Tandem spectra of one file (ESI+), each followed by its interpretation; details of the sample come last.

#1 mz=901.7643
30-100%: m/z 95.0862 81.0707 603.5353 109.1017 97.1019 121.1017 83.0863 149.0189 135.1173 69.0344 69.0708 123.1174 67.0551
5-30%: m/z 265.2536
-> Best ion formula, uncertain: C55H106KO6+. Retention time: 777 s.
Peak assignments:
67.0551: C5H7+
69.0344: C4H5O+
69.0708: C5H9+
81.0707: C6H9+
83.0863: C6H11+
95.0862: C7H11+
97.1019: C7H13+
109.1017: C8H13+
121.1017: C9H13+
135.1173: C10H15+
265.2536: C18H33O+
603.5353: C39H71O4+

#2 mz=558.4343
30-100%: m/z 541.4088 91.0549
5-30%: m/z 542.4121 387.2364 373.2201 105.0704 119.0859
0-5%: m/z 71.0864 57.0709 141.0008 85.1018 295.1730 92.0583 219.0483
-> Best ion formula, uncertain: C35H60NO2S+. Retention time: 494 s.
Peak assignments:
71.0864: C5H11+
91.0549: C7H7+
105.0704: C8H9+
119.0859: C9H11+
373.2201: C23H33O2S+
387.2364: C24H35O2S+
541.4088: C35H57O2S+ loss of NH3

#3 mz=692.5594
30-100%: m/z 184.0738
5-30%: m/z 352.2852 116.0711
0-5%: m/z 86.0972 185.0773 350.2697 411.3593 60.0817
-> [M+H]+ of PC O-30:0, C38H78NO7P (rule-based lipid annotation). Retention time: 489 s.
Peak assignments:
86.0972: C5H12N+
116.0711: C5H10NO2+
184.0738: C5H15NO4P+
352.2852: C21H38NO3+

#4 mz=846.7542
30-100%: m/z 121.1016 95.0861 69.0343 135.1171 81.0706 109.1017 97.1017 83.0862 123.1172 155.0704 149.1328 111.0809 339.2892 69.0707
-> The ion is C53H100NO6+. Retention time: 669 s.
Peak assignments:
69.0343: C4H5O+
69.0707: C5H9+
81.0706: C6H9+
83.0862: C6H11+
95.0861: C7H11+
97.1017: C7H13+
109.1017: C8H13+
111.0809: C7H11O+
121.1016: C9H13+
135.1171: C10H15+
149.1328: C11H17+
155.0704: C8H11O3+

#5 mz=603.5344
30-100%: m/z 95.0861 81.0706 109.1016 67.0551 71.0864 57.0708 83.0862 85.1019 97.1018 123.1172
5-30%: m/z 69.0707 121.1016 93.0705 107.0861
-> The ion is C37H72NaO4+. Another ion of the same compound would help confirm this. Retention time: 536 s.
Peak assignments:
57.0708: C4H9+
67.0551: C5H7+
69.0707: C5H9+
71.0864: C5H11+
81.0706: C6H9+
83.0862: C6H11+
85.1019: C6H13+
93.0705: C7H9+
95.0861: C7H11+
97.1018: C7H13+
107.0861: C8H11+
109.1016: C8H13+
121.1016: C9H13+

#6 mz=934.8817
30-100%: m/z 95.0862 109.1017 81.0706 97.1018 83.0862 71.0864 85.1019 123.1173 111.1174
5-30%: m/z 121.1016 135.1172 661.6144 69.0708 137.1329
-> Best ion formula, uncertain: C59H116NO6+. Retention time: 802 s.
Peak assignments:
69.0708: C5H9+
71.0864: C5H11+
81.0706: C6H9+
83.0862: C6H11+
85.1019: C6H13+
95.0862: C7H11+
97.1018: C7H13+
109.1017: C8H13+
111.1174: C8H15+
121.1016: C9H13+
135.1172: C10H15+
137.1329: C10H17+
661.6144: C43H81O4+

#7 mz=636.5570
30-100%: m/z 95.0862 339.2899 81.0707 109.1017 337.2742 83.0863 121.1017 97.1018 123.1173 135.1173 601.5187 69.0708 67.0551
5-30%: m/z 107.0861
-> Level 3: DG 18:1_18:2 | C39H70O5 | [M+NH4]+. Retention time: 513 s.
Peak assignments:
67.0551: C5H7+
69.0708: C5H9+
81.0707: C6H9+
83.0863: C6H11+
95.0862: C7H11+
97.1018: C7H13+
107.0861: C8H11+
109.1017: C8H13+
121.1017: C9H13+
135.1173: C10H15+
337.2742: C21H37O3+
339.2899: C21H39O3+

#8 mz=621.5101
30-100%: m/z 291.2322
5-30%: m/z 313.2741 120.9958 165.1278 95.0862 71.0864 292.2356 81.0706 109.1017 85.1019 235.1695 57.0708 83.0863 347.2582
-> C38H69O6+; most likely C38H68O6 as [M+H]+. No structure assigned. Retention time: 503 s.
Peak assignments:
57.0708: C4H9+
71.0864: C5H11+
81.0706: C6H9+
83.0863: C6H11+
85.1019: C6H13+
95.0862: C7H11+
109.1017: C8H13+
165.1278: C11H17O+
235.1695: C15H23O2+
291.2322: C19H31O2+
313.2741: C19H37O3+
347.2582: C22H35O3+

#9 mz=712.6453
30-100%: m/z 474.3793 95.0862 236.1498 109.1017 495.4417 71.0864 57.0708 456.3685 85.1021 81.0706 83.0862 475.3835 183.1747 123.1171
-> The ion is C43H86NO6+. Class: Glycerolipids. Retention time: 605 s.
Peak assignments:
57.0708: C4H9+
71.0864: C5H11+
81.0706: C6H9+
83.0862: C6H11+
85.1021: C6H13+
95.0862: C7H11+
109.1017: C8H13+
183.1747: C12H23O+
236.1498: C10H22NO5+
456.3685: C26H50NO5+
474.3793: C26H52NO6+
495.4417: C31H59O4+

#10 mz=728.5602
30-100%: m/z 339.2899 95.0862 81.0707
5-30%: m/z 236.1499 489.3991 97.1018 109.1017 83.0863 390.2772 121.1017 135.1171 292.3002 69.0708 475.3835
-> The ion is C41H79NO7P+. Class: Glycerophospholipids. Retention time: 515 s.
Peak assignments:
69.0708: C5H9+
81.0707: C6H9+
83.0863: C6H11+
95.0862: C7H11+
97.1018: C7H13+
109.1017: C8H13+
121.1017: C9H13+
135.1171: C10H15+
292.3002: C20H38N+
339.2899: C21H39O3+
390.2772: C20H41NO4P+

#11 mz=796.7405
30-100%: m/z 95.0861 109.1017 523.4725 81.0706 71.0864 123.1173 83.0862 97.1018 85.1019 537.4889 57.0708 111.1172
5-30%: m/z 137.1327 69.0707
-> The ion is C49H98NO6+. Retention time: 678 s.
Peak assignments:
57.0708: C4H9+
69.0707: C5H9+
71.0864: C5H11+
81.0706: C6H9+
83.0862: C6H11+
85.1019: C6H13+
95.0861: C7H11+
97.1018: C7H13+
109.1017: C8H13+
111.1172: C8H15+
137.1327: C10H17+
523.4725: C33H63O4+
537.4889: C34H65O4+

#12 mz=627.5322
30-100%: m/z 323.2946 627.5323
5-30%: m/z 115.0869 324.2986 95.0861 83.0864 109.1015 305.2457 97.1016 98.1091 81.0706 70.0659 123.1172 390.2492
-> C39H72NaO4+; most likely C39H72O4 as [M+Na]+. No structure assigned. Class: Fatty Acyls. Retention time: 572 s.
Chance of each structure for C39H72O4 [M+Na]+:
2-[(Z)-octadec-9-enoyl]oxypropyl (Z)-octadec-9-enoate, CCCCCCCCC=CCCCCCCCC(=O)OCC(C)OC(=O)CCCCCCCC=CCCCCCCCC 0.30
3-[(Z)-octadec-9-enoyl]oxypropyl (Z)-octadec-9-enoate, CCCCCCCCC=CCCCCCCCC(=O)OCCCOC(=O)CCCCCCCC=CCCCCCCCC 0.19
none of these 0.51
Peak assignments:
81.0706: C6H9+
83.0864: C6H11+
95.0861: C7H11+
97.1016: C7H13+
109.1015: C8H13+
305.2457: C18H34NaO2+
627.5323: precursor

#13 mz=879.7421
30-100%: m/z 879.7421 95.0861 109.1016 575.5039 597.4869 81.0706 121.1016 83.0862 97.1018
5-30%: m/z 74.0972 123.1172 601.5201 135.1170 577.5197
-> Best ion formula, uncertain: C55H100NaO6+. Retention time: 683 s.
Peak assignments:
81.0706: C6H9+
83.0862: C6H11+
95.0861: C7H11+
97.1018: C7H13+
109.1016: C8H13+
121.1016: C9H13+
135.1170: C10H15+
597.4869: C37H66NaO4+
879.7421: precursor

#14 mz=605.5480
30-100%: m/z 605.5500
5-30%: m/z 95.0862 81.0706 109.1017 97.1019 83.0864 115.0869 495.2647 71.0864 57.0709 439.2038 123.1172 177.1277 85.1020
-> C39H73O4+; most likely C39H74O5 as [M+H-H2O]+. No structure assigned. Class: Glycerolipids. Retention time: 585 s.
Peak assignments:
57.0709: C4H9+
71.0864: C5H11+
81.0706: C6H9+
83.0864: C6H11+
85.1020: C6H13+
95.0862: C7H11+
97.1019: C7H13+
109.1017: C8H13+
177.1277: C12H17O+
605.5500: precursor

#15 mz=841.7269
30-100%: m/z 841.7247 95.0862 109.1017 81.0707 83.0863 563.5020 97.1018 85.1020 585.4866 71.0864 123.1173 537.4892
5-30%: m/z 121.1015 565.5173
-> C52H98NaO6+; most likely C52H98O6 as [M+Na]+. No structure assigned. Class: Glycerolipids. Retention time: 697 s.
Peak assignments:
71.0864: C5H11+
81.0707: C6H9+
83.0863: C6H11+
85.1020: C6H13+
95.0862: C7H11+
97.1018: C7H13+
109.1017: C8H13+
121.1015: C9H13+
563.5020: C34H68NaO4+
565.5173: C34H70NaO4+
585.4866: C36H66NaO4+
841.7247: precursor

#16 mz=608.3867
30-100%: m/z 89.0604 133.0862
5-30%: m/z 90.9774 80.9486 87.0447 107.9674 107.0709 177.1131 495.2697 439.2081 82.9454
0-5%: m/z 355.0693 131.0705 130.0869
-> [M+NH4]+ of C26H54O14: HO-PEG13-OH, OCCOCCOCCOCCOCCOCCOCCOCCOCCOCCOCCOCCOCCO, or an isomer much like it. Class: Organooxygen compounds. Retention time: 1223 s.
Chance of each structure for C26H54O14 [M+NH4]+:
HO-PEG13-OH, OCCOCCOCCOCCOCCOCCOCCOCCOCCOCCOCCOCCOCCO 0.46
none of these 0.54
Peak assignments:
87.0447: C4H7O2+
89.0604: C4H9O2+
107.0709: C4H11O3+
133.0862: C6H13O3+
177.1131: C8H17O4+

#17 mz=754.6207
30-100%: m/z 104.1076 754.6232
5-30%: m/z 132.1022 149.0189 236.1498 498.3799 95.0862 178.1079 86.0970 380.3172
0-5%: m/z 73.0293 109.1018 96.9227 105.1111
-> Formula only (level 4): C44H83NO8, [M+H]+. Retention time: 1101 s.
Peak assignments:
73.0293: C3H5O2+
86.0970: C5H12N+
95.0862: C7H11+
104.1076: C5H14NO+
109.1018: C8H13+
132.1022: C6H14NO2+
178.1079: C7H16NO4+
236.1498: C10H22NO5+
380.3172: C23H42NO3+
498.3799: C28H52NO6+
754.6232: precursor

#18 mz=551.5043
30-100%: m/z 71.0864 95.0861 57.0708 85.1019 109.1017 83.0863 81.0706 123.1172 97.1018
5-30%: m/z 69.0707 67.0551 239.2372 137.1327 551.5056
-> The ion is C35H67O4+. Class: Glycerolipids. Retention time: 534 s.
Peak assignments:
57.0708: C4H9+
67.0551: C5H7+
69.0707: C5H9+
71.0864: C5H11+
81.0706: C6H9+
83.0863: C6H11+
85.1019: C6H13+
95.0861: C7H11+
97.1018: C7H13+
109.1017: C8H13+
137.1327: C10H17+
239.2372: C16H31O+
551.5056: precursor

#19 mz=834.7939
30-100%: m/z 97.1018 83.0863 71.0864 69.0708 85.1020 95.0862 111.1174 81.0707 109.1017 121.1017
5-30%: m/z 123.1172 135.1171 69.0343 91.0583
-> C53H104NO5+; most likely C53H100O5 as [M+NH4]+. No structure assigned. Retention time: 724 s.
Peak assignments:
69.0343: C4H5O+
69.0708: C5H9+
71.0864: C5H11+
81.0707: C6H9+
83.0863: C6H11+
85.1020: C6H13+
95.0862: C7H11+
97.1018: C7H13+
109.1017: C8H13+
111.1174: C8H15+
121.1017: C9H13+
135.1171: C10H15+

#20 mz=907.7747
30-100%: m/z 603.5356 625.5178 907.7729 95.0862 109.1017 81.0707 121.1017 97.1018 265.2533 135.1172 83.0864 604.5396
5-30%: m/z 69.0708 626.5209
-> Best ion formula, uncertain: C57H104NaO6+. Retention time: 704 s.
Peak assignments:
69.0708: C5H9+
81.0707: C6H9+
83.0864: C6H11+
95.0862: C7H11+
97.1018: C7H13+
109.1017: C8H13+
121.1017: C9H13+
135.1172: C10H15+
265.2533: C18H33O+
625.5178: C39H70NaO4+
907.7729: precursor

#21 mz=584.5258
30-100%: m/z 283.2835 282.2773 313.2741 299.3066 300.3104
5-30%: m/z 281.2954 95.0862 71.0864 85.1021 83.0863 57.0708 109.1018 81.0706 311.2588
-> Lipid: DG 32:1 (C35H66O5, [M+NH4]+). Only the total of carbons and double bonds is known. Retention time: 516 s.
Peak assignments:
57.0708: C4H9+
71.0864: C5H11+
81.0706: C6H9+
83.0863: C6H11+
85.1021: C6H13+
95.0862: C7H11+
109.1018: C8H13+
311.2588: C19H35O3+
313.2741: C19H37O3+

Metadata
Mass spectrometer: Q Exactive Plus
Sample: run type: pooled QC
Dataset: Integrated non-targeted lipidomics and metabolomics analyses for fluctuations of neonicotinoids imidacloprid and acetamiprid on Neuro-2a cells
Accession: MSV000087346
